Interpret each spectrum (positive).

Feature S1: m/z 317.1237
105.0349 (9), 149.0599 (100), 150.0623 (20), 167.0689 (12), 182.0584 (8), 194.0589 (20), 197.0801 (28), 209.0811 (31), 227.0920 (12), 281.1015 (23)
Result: Composition C14H21O8+; not identified further. Possibly formed in the source. tR 2.1 min.
Annotated peaks: 149.0599 C9H9O2+; 197.0801 C10H13O4+; 209.0811 C11H13O4+; 227.0920 C11H15O5+; 281.1015 C14H17O6+

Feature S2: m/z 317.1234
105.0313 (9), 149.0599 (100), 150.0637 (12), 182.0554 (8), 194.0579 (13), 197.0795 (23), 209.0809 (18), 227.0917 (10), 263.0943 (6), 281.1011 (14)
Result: Composition C14H21O8+; not identified further. Possibly formed in the source. tR 2.1 min.
Annotated peaks: 149.0599 C9H9O2+; 194.0579 C10H10O4+•; 197.0795 C10H13O4+; 209.0809 C11H13O4+; 227.0917 C11H15O5+; 281.1011 C14H17O6+

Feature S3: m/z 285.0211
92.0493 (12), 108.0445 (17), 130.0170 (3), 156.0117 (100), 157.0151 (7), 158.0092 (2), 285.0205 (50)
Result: Best structure, with high confidence: Sulfachloropyridazine, Nc1ccc(S(=O)(=O)Nc2ccc(Cl)nn2)cc1 (C10H9ClN4O2S, [M+H]+). Class: Benzene and substituted derivatives. tR 2.6 min.
Annotated peaks: 92.0493 C6H6N+ (*c1ccc(N)cc1); 108.0445 C6H6NO+; 156.0117 C6H6NO2S+ (*S(=O)(=O)c1ccc(N)cc1); 285.0205 C10H10ClN4O2S+ precursor
Possible structures for C10H9ClN4O2S [M+H]+ (probability): Sulfachloropyridazine, Nc1ccc(S(=O)(=O)Nc2ccc(Cl)nn2)cc1 91%; Sulfaclozine, Nc1ccc(S(=O)(=O)Nc2cncc(Cl)n2)cc1 4%; none of these 5%

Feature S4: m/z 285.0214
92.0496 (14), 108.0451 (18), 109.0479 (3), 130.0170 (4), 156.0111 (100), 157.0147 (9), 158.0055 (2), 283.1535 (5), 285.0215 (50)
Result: Neutral formula C10H9ClN4O2S ([M+H]+); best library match Sulfachloropyridazine, SMILES Nc1ccc(S(=O)(=O)Nc2ccc(Cl)nn2)cc1. Alternative with the same formula: Sulfaclozine (Nc1ccc(S(=O)(=O)Nc2cncc(Cl)n2)cc1). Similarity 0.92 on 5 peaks. tR 2.6 min.
Annotated peaks: 92.0496 C6H6N+; 108.0451 C6H6NO+; 130.0170 C4H5ClN3+; 156.0111 C6H6NO2S+; 285.0215 C10H10ClN4O2S+ precursor

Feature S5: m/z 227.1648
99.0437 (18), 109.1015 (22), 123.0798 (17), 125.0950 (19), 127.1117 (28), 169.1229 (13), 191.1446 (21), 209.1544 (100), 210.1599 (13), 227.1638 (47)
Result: Composition C13H23O3+; not identified further. tR 2.8 min.
Annotated peaks: 99.0437 C5H7O2+; 109.1015 C8H13+; 123.0798 C8H11O+; 125.0950 C8H13O+; 127.1117 C8H15O+; 169.1229 C10H17O2+; 209.1544 C13H21O2+; 227.1638 C13H23O3+ precursor

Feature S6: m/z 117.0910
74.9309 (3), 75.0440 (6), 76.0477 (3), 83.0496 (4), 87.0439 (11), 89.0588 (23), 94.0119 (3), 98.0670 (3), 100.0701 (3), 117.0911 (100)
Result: C6H13O2+; most likely C6H12O2 as [M+H]+. No structure assigned. Class: Fatty Acyls. tR 3.3 min.
Annotated peaks: 75.0440 C3H7O2+; 83.0496 C5H7O+; 87.0439 C4H7O2+; 89.0588 C4H9O2+; 117.0911 C6H13O2+ precursor
Possible structures for C6H12O2 [M+H]+ (probability): hexanoate, CCCCCC(=O)O 37%; 4-Methylvaleric acid, CC(C)CCC(=O)O 7%; 2-Methylvaleric Acid, CCCC(C)C(=O)O 4%; 2,2-dimethylbutyric acid, CCC(C)(C)C(=O)O 3%; 2-ethylbutyric acid, CCC(CC)C(=O)O 3%; none of these 46%

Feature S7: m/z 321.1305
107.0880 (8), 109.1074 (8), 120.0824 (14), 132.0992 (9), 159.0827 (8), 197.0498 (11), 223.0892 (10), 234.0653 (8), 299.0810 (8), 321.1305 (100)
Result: No annotation. tR 3.4 min.

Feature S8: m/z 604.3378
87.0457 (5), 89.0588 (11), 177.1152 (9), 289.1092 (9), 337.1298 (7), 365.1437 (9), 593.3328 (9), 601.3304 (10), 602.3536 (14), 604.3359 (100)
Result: No annotation. tR 3.4 min.

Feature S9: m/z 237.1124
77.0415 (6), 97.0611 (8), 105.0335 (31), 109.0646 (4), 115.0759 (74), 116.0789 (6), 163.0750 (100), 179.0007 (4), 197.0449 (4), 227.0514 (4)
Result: C13H17O4+; most likely C13H16O4 as [M+H]+. No structure assigned. Class: Benzene and substituted derivatives. tR 4.1 min.
Annotated peaks: 105.0335 C7H5O+; 115.0759 C6H11O2+; 163.0750 C10H11O2+
Possible structures for C13H16O4 [M+H]+ (probability): 3-propanoyloxypropyl benzoate, CCC(=O)OCCCOC(=O)c1ccccc1 11%; CC(=O)COCC(C)OC(=O)c1ccccc1 (in silico) 5%; none of these 84%

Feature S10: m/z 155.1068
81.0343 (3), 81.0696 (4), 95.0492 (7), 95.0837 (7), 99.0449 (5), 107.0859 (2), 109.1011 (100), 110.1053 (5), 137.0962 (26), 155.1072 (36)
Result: Composition C9H15O2+; not identified further. tR 4.1 min.
Annotated peaks: 95.0492 C6H7O+; 99.0449 C5H7O2+; 109.1011 C8H13+; 137.0962 C9H13O+; 155.1072 C9H15O2+ precursor

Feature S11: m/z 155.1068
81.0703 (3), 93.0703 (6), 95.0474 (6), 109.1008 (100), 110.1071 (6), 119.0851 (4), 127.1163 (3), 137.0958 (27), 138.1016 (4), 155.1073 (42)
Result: C9H15O2+; most likely C9H14O2 as [M+H]+. No structure assigned. tR 4.2 min.
Annotated peaks: 93.0703 C7H9+; 109.1008 C8H13+; 137.0958 C9H13O+; 155.1073 C9H15O2+ precursor
Possible structures for C9H14O2 [M+H]+ (probability): 2-nonen-4-olide, CCCCCC1C=CC(=O)O1 43%; 2-butan-2-yl-2,3-dihydropyran-6-one, CCC(C)C1CC=CC(=O)O1 5%; 2-butyl-3-methyl-2H-furan-5-one, CCCCC1OC(=O)C=C1C 3%; none of these 49%

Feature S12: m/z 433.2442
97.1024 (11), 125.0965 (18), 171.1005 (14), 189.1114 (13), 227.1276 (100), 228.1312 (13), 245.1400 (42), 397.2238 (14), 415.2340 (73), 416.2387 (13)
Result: Best ion formula, uncertain: C21H37O9+. tR 4.2 min.
Annotated peaks: 125.0965 C8H13O+; 171.1005 C9H15O3+; 189.1114 C9H17O4+; 227.1276 C12H19O4+; 397.2238 C21H33O7+; 415.2340 C21H35O8+

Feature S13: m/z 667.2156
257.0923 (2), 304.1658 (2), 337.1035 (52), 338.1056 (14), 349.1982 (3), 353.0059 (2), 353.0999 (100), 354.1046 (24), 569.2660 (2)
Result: Level 4: C22H43N4O15S2+. tR 4.5 min.

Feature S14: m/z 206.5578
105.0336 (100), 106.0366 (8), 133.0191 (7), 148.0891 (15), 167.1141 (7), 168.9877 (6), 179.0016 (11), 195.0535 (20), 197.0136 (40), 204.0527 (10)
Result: No confident match or formula. tR 5.3 min.

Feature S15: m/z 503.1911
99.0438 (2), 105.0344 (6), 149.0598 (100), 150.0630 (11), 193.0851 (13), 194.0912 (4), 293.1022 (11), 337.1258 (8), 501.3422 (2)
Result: C26H31O10+; most likely C26H30O10 as [M+H]+. No structure assigned. Class: Benzene and substituted derivatives. tR 5.4 min.
Annotated peaks: 149.0598 C9H9O2+; 193.0851 C11H13O3+; 293.1022 C15H17O6+; 337.1258 C17H21O7+
Possible structures for C26H30O10 [M+H]+ (probability): O=C(CCC(=O)OCCOCCOC(=O)c1ccccc1)OCCOCCOC(=O)c1ccccc1 (in silico) 22%; none of these 78%

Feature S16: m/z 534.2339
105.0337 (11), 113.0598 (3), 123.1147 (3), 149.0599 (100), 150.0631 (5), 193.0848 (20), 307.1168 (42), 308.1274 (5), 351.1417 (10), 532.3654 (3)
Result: C27H36NO10+; most likely C27H32O10 as [M+NH4]+. No structure assigned. Class: Benzene and substituted derivatives. tR 5.6 min.
Annotated peaks: 105.0337 C7H5O+; 149.0599 C9H9O2+; 193.0848 C11H13O3+; 307.1168 C16H19O6+; 308.1274 C19H18NO3+; 351.1417 C18H23O7+
Possible structures for C27H32O10 [M+NH4]+ (probability): O=C(CCCC(=O)OCCOCCOC(=O)c1ccccc1)OCCOCCOC(=O)c1ccccc1 (in silico) 20%; none of these 80%

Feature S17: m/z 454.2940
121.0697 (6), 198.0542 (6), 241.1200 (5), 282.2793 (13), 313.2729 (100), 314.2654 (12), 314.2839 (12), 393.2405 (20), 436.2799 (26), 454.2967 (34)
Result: LPE 16:0, C21H44NO7P, [M+H]+; lysophosphatidylethanolamine by its class-specific fragments. The spectrum gives chain length, not branching or attachment site. tR 5.7 min.
Annotated peaks: 241.1200 C9H22O5P+; 282.2793 C18H36NO+; 313.2729 C19H37O3+; 393.2405 C19H38O6P+; 436.2799 C21H43NO6P+; 454.2967 C21H45NO7P+ precursor

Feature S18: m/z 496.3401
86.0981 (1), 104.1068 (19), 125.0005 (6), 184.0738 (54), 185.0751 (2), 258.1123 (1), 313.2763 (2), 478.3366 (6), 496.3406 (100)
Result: Fragments are those of a lysophosphatidylcholine. Mass fits LPC 16:0, C24H50NO7P, as [M+H]+. tR 5.7 min.
Annotated peaks: 104.1068 C5H14NO+; 125.0005 C2H6O4P+; 184.0738 C5H15NO4P+; 496.3406 C24H51NO7P+ precursor

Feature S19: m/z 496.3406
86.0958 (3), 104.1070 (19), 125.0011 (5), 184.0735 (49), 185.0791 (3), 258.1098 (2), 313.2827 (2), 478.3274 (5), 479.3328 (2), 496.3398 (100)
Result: Fragments are those of a lysophosphatidylcholine. Mass fits LPC 16:0, C24H50NO7P, as [M+H]+. Branching and the place of the chain on the backbone are not determined. tR 5.8 min.
Annotated peaks: 86.0958 C5H12N+; 104.1070 C5H14NO+; 184.0735 C5H15NO4P+; 478.3274 C24H49NO6P+; 496.3398 C24H51NO7P+ precursor

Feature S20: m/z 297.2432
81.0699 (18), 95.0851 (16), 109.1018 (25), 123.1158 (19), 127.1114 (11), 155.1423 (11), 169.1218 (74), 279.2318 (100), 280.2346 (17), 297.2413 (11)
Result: Composition C18H33O3+; not identified further. tR 6.2 min.
Annotated peaks: 81.0699 C6H9+; 95.0851 C7H11+; 109.1018 C8H13+; 123.1158 C9H15+; 127.1114 C8H15O+; 155.1423 C10H19O+; 169.1218 C10H17O2+; 279.2318 C18H31O2+; 297.2413 C18H33O3+ precursor

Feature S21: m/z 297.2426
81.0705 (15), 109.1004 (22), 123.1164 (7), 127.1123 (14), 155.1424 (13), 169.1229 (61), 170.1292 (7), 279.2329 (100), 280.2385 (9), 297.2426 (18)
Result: Composition C18H33O3+; not identified further. tR 6.2 min.
Annotated peaks: 81.0705 C6H9+; 109.1004 C8H13+; 123.1164 C9H15+; 127.1123 C8H15O+; 155.1424 C10H19O+; 169.1229 C10H17O2+; 279.2329 C18H31O2+; 297.2426 C18H33O3+ precursor

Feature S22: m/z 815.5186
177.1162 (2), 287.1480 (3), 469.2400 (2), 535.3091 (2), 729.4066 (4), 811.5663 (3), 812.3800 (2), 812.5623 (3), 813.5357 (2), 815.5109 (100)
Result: Unknown. tR 6.3 min.

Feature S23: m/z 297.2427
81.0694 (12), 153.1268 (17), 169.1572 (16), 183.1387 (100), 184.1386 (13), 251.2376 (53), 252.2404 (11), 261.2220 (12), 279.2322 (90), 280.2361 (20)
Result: Composition C18H33O3+; not identified further. tR 6.3 min.
Annotated peaks: 81.0694 C6H9+; 153.1268 C10H17O+; 183.1387 C11H19O2+; 251.2376 C17H31O+; 261.2220 C18H29O+; 279.2322 C18H31O2+

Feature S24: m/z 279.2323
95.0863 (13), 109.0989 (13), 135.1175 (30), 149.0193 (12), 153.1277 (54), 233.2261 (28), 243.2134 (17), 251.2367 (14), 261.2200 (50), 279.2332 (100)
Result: Composition C18H31O2+; not identified further. tR 6.3 min.
Annotated peaks: 95.0863 C7H11+; 135.1175 C10H15+; 153.1277 C10H17O+; 233.2261 C17H29+; 251.2367 C17H31O+; 261.2200 C18H29O+; 279.2332 C18H31O2+ precursor

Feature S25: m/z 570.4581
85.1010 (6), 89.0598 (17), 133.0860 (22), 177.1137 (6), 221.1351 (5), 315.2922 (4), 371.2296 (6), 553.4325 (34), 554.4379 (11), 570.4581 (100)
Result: C29H64NO9+; most likely C29H60O9 as [M+NH4]+. No structure assigned. Class: Organooxygen compounds. tR 6.5 min.
Annotated peaks: 85.1010 C6H13+; 89.0598 C4H9O2+; 133.0860 C6H13O3+; 177.1137 C11H15NO+•; 553.4325 C29H61O9+; 570.4581 C29H64NO9+ precursor
Possible structures for C29H60O9 [M+NH4]+ (probability): CCCCCCCCCCCCCOCCOCCOCCOCCOCCOCCOCCOCCO 33%; CC(C)CCCCCCCCCCOCCOCCOCCOCCOCCOCCOCCOCCO 7%; none of these 60%

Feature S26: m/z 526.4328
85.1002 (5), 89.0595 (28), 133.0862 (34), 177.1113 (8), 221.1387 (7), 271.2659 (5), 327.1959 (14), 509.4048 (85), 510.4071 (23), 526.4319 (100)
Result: C27H60NO8+; most likely C27H56O8 as [M+NH4]+. No structure assigned. tR 6.5 min.
Annotated peaks: 85.1002 C6H13+; 509.4048 C27H57O8+; 526.4319 C27H60NO8+ precursor
Possible structures for C27H56O8 [M+NH4]+ (probability): CCCCCCCCCCCCCOCCOCCOCCOCCOCCOCCOCCO 23%; CC(C)CCCCCCCCCCOCCOCCOCCOCCOCCOCCOCCO 16%; none of these 61%

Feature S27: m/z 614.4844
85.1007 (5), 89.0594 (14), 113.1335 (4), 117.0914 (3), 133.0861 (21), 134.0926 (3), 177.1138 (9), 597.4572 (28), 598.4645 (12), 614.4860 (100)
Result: Composition C31H68NO10+; not identified further. tR 6.5 min.
Annotated peaks: 85.1007 C6H13+; 89.0594 C4H9O2+; 117.0914 C6H13O2+; 133.0861 C6H13O3+; 177.1138 C11H15NO+•; 597.4572 C31H65O10+; 614.4860 C31H68NO10+ precursor

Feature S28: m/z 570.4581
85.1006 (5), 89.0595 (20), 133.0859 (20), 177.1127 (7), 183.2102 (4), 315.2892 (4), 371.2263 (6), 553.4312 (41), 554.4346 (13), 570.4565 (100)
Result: C29H64NO9+; most likely C29H60O9 as [M+NH4]+. No structure assigned. tR 6.6 min.
Annotated peaks: 85.1006 C6H13+; 89.0595 C4H9O2+; 133.0859 C6H13O3+; 177.1127 C8H17O4+; 183.2102 C13H27+; 371.2263 C16H35O9+; 553.4312 C29H61O9+
Possible structures for C29H60O9 [M+NH4]+ (probability): CCCCCCCCCCCCCOCCOCCOCCOCCOCCOCCOCCOCCO 33%; CC(C)CCCCCCCCCCOCCOCCOCCOCCOCCOCCOCCOCCO 7%; none of these 60%

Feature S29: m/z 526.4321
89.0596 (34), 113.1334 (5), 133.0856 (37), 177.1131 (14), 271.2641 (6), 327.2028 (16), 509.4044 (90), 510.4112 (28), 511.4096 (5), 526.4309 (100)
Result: C27H60NO8+; most likely C27H56O8 as [M+NH4]+. No structure assigned. Class: Organooxygen compounds. tR 6.6 min.
Annotated peaks: 271.2641 C17H35O2+; 327.2028 C14H31O8+; 509.4044 C27H57O8+; 526.4309 C27H60NO8+ precursor
Possible structures for C27H56O8 [M+NH4]+ (probability): CCCCCCCCCCCCCOCCOCCOCCOCCOCCOCCOCCO 23%; CC(C)CCCCCCCCCCOCCOCCOCCOCCOCCOCCOCCO 16%; none of these 61%

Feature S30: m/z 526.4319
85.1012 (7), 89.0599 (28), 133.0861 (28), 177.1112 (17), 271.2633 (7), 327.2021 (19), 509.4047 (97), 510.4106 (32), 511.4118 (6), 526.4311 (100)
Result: C27H60NO8+; most likely C27H56O8 as [M+NH4]+. No structure assigned. Class: Organooxygen compounds. tR 6.7 min.
Annotated peaks: 85.1012 C6H13+; 271.2633 C17H35O2+; 327.2021 C14H31O8+; 509.4047 C27H57O8+; 526.4311 C27H60NO8+ precursor
Possible structures for C27H56O8 [M+NH4]+ (probability): CCCCCCCCCCCCCOCCOCCOCCOCCOCCOCCOCCO 23%; CC(C)CCCCCCCCCCOCCOCCOCCOCCOCCOCCOCCO 16%; none of these 61%

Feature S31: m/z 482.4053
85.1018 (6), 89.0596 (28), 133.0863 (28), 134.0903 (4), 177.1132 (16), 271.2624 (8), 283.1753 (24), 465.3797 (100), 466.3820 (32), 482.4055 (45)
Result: C25H56NO7+; most likely C25H52O7 as [M+NH4]+. No structure assigned. Class: Organooxygen compounds. tR 6.7 min.
Annotated peaks: 85.1018 C6H13+; 283.1753 C12H27O7+; 465.3797 C25H53O7+; 482.4055 C25H56NO7+ precursor
Possible structures for C25H52O7 [M+NH4]+ (probability): CCCCCCCCCCCCCOCCOCCOCCOCCOCCOCCO 33%; CC(C)CCCCCCCCCCOCCOCCOCCOCCOCCOCCO 15%; none of these 52%

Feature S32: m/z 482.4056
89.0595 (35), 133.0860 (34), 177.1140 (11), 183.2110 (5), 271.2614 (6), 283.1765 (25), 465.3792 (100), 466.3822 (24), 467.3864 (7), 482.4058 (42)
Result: C25H56NO7+; most likely C25H52O7 as [M+NH4]+. No structure assigned. Class: Organooxygen compounds. tR 6.7 min.
Annotated peaks: 183.2110 C13H27+; 465.3792 C25H53O7+; 482.4058 C25H56NO7+ precursor
Possible structures for C25H52O7 [M+NH4]+ (probability): CCCCCCCCCCCCCOCCOCCOCCOCCOCCOCCO 33%; CC(C)CCCCCCCCCCOCCOCCOCCOCCOCCOCCO 15%; none of these 52%

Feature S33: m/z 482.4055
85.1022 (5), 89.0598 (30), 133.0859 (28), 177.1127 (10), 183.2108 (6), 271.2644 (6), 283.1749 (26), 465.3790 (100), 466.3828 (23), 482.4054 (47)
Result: C25H56NO7+; most likely C25H52O7 as [M+NH4]+. No structure assigned. Class: Organooxygen compounds. tR 6.7 min.
Annotated peaks: 183.2108 C13H27+; 283.1749 C12H27O7+; 465.3790 C25H53O7+; 482.4054 C25H56NO7+ precursor
Possible structures for C25H52O7 [M+NH4]+ (probability): CCCCCCCCCCCCCOCCOCCOCCOCCOCCOCCO 33%; CC(C)CCCCCCCCCCOCCOCCOCCOCCOCCOCCO 15%; none of these 52%

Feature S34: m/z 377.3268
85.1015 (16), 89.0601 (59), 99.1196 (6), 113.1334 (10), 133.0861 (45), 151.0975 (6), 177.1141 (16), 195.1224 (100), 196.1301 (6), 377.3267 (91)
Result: C21H45O5+; most likely C21H44O5 as [M+H]+. No structure assigned. Class: Organooxygen compounds. tR 6.7 min.
Annotated peaks: 85.1015 C6H13+; 195.1224 C8H19O5+; 377.3267 C21H45O5+ precursor
Possible structures for C21H44O5 [M+H]+ (probability): 2-[2-[2-(2-tridecoxyethoxy)ethoxy]ethoxy]ethanol, CCCCCCCCCCCCCOCCOCCOCCOCCO 43%; 2-[2-[2-[2-(11-methyldodecoxy)ethoxy]ethoxy]ethoxy]ethanol, CC(C)CCCCCCCCCCOCCOCCOCCOCCO 5%; none of these 52%

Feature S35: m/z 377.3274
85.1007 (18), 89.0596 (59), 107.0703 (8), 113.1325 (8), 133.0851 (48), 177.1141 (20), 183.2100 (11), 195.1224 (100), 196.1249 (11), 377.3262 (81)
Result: C21H45O5+; most likely C21H44O5 as [M+H]+. No structure assigned. Class: Organooxygen compounds. tR 6.7 min.
Annotated peaks: 85.1007 C6H13+; 107.0703 C4H11O3+; 113.1325 C8H17+; 183.2100 C13H27+; 195.1224 C8H19O5+; 377.3262 C21H45O5+ precursor
Possible structures for C21H44O5 [M+H]+ (probability): 2-[2-[2-(2-tridecoxyethoxy)ethoxy]ethoxy]ethanol, CCCCCCCCCCCCCOCCOCCOCCOCCO 43%; 2-[2-[2-[2-(11-methyldodecoxy)ethoxy]ethoxy]ethoxy]ethanol, CC(C)CCCCCCCCCCOCCOCCOCCOCCO 5%; none of these 52%

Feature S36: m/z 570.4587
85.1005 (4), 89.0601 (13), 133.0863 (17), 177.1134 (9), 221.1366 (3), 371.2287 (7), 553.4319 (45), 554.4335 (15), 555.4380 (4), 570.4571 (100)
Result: C29H64NO9+; most likely C29H60O9 as [M+NH4]+. No structure assigned. tR 6.7 min.
Annotated peaks: 85.1005 C6H13+; 89.0601 C4H9O2+; 133.0863 C6H13O3+; 371.2287 C16H35O9+; 553.4319 C29H61O9+; 570.4571 C29H64NO9+ precursor
Possible structures for C29H60O9 [M+NH4]+ (probability): CCCCCCCCCCCCCOCCOCCOCCOCCOCCOCCOCCOCCO 33%; CC(C)CCCCCCCCCCOCCOCCOCCOCCOCCOCCOCCOCCO 7%; none of these 60%

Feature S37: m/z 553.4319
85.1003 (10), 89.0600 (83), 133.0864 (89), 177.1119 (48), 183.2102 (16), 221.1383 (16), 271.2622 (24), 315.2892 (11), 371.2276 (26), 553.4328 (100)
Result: C29H61O9+; most likely C29H60O9 as [M+H]+. No structure assigned. Class: Organooxygen compounds. tR 6.7 min.
Annotated peaks: 85.1003 C6H13+; 89.0600 C4H9O2+; 133.0864 C6H13O3+; 177.1119 C8H17O4+; 183.2102 C13H27+; 221.1383 C10H21O5+; 271.2622 C17H35O2+; 315.2892 C19H39O3+; 371.2276 C16H35O9+; 553.4328 C29H61O9+ precursor
Possible structures for C29H60O9 [M+H]+ (probability): CCCCCCCCCCCCCOCCOCCOCCOCCOCCOCCOCCOCCO 36%; CC(C)CCCCCCCCCCOCCOCCOCCOCCOCCOCCOCCOCCO 5%; none of these 59%

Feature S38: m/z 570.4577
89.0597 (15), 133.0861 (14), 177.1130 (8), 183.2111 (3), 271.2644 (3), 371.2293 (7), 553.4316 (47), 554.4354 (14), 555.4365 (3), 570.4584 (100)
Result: C29H64NO9+; most likely C29H60O9 as [M+NH4]+. No structure assigned. Class: Organooxygen compounds. tR 6.8 min.
Annotated peaks: 89.0597 C4H9O2+; 133.0861 C6H13O3+; 183.2111 C13H27+; 553.4316 C29H61O9+; 570.4584 C29H64NO9+ precursor
Possible structures for C29H60O9 [M+NH4]+ (probability): CCCCCCCCCCCCCOCCOCCOCCOCCOCCOCCOCCOCCO 33%; CC(C)CCCCCCCCCCOCCOCCOCCOCCOCCOCCOCCOCCO 7%; none of these 60%

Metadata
Sample origin: Homo sapiens
Instrument: maXis
Preparation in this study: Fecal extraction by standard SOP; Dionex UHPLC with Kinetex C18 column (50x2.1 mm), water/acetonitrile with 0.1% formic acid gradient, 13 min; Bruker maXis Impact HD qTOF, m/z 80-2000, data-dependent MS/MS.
Material: feces
Title: Danone fermentation study
Repository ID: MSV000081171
